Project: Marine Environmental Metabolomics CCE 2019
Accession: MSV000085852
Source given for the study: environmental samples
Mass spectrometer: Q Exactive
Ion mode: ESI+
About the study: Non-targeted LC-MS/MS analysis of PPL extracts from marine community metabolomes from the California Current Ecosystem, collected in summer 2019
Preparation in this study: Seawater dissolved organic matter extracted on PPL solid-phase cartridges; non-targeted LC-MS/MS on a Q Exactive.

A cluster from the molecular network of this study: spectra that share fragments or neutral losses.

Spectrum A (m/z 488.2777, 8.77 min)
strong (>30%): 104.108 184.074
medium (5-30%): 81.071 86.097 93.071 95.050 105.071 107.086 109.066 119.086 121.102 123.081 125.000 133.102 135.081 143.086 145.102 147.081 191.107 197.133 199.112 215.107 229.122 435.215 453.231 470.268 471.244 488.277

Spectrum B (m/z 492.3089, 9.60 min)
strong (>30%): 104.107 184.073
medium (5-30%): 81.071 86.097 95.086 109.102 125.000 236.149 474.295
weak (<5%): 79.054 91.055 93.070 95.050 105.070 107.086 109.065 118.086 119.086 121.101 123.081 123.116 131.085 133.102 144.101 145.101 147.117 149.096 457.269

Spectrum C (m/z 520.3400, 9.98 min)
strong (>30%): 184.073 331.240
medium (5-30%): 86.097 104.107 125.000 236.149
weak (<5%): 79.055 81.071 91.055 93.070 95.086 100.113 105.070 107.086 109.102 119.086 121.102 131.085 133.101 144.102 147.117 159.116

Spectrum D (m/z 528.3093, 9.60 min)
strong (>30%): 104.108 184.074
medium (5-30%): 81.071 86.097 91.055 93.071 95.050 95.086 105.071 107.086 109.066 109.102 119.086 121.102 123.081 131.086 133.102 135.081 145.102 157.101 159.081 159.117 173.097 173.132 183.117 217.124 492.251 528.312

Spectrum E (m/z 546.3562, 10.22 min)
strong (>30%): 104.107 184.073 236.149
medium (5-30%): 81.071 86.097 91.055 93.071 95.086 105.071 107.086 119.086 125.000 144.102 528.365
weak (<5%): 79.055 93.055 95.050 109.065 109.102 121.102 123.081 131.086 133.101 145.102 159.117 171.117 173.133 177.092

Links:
E vs B: delta m/z 54.047, +C4H6
B vs A: delta m/z 4.031, +H4
D vs B: delta m/z 36.000, +C3
C vs B: delta m/z 28.031, +C2H4

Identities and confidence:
B: Fragments are those of a lysophosphatidylcholine. Mass fits LPC 16:2, C24H46NO7P, as [M+H]+.
E: Assigned ions: 184.073 C5H15NO4P+, 104.107 C5H14NO+. [M+H]+ of LPC 20:3, C28H52NO7P (rule-based lipid annotation).
A: [M+H]+ of LPC 16:4, C24H42NO7P (rule-based lipid annotation).
D: LPC 19:5, C27H46NO7P, [M+H]+; lysophosphatidylcholine by its class-specific fragments.
C: Fragments: 331.240 C18H36O3P+, 184.073 C5H15NO4P+, 86.097 C5H12N+. Level 3: LPC 18:2 | C26H50NO7P | [M+H]+.
